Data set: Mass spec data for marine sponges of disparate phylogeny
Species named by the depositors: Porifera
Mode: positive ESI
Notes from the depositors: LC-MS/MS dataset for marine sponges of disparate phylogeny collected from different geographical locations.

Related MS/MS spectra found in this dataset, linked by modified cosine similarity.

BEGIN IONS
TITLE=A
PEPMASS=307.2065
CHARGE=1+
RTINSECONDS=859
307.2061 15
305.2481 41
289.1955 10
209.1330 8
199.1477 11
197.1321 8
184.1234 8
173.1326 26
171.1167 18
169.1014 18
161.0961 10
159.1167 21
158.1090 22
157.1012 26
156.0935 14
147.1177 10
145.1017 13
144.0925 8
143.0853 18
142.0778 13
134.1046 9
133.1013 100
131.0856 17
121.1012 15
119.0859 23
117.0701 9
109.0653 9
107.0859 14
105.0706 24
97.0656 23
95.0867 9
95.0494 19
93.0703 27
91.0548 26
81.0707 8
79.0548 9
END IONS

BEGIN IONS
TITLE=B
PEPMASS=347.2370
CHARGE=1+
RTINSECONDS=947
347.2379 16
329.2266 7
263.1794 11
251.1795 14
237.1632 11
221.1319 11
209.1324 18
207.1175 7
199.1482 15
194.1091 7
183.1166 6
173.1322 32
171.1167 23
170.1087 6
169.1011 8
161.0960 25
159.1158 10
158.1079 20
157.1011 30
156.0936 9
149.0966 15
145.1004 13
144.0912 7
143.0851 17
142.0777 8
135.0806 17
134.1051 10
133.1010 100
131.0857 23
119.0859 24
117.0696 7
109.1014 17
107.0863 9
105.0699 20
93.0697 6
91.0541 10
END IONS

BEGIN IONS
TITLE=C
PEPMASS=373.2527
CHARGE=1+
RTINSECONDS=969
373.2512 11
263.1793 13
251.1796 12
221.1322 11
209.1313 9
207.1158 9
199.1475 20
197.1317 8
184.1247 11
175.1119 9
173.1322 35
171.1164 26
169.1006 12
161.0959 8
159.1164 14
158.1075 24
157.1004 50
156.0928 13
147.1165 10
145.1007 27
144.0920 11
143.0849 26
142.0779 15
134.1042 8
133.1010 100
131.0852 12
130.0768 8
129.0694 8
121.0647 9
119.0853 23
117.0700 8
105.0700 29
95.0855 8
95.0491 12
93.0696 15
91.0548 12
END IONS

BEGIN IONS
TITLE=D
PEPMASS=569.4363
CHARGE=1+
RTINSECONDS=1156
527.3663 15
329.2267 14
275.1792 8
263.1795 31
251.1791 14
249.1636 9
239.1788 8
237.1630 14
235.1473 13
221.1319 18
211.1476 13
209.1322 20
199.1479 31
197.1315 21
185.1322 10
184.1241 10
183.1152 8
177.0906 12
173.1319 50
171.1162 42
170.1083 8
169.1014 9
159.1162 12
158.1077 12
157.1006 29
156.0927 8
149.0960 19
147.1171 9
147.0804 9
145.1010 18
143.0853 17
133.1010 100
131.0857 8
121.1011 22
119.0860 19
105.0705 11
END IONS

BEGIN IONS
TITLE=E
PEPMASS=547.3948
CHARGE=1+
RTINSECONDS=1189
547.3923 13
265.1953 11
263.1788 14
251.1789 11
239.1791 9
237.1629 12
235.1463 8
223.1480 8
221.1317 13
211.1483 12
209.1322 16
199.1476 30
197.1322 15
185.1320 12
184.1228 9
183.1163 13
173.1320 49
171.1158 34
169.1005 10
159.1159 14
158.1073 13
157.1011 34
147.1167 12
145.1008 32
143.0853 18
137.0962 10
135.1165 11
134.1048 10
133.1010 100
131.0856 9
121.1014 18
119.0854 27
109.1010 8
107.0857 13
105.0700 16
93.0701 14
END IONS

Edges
D vs E: delta m/z 22.0415, +H6O
E vs B: delta m/z 200.1578, +C15H20
E vs C: delta m/z 174.1422, +C13H18
E vs A: delta m/z 240.1883, +C18H24

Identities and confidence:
D: Fragments: 199.1479 C15H19+, 173.1319 C13H17+, 171.1162 C13H15+, 157.1006 C12H13+, 133.1010 C10H13+, 121.1011 C9H13+. Level 3: C40H56O2 | [M+H]+ | Zeaxanthin or isomer | CC(C=CC=C(C)C=CC1=C(C)CC(O)CC1(C)C)=CC=CC=C(C)C=CC=C(C)C=CC1=C(C)CC(O)CC1(C)C
E: Tentative composition C40H51O+. Likely class: Prenol lipids.
B: The ion is best explained as C25H31O+.
C: Precursor ion composition C27H33O+; no structure assigned.
A: Composition C22H27O+; not identified further.
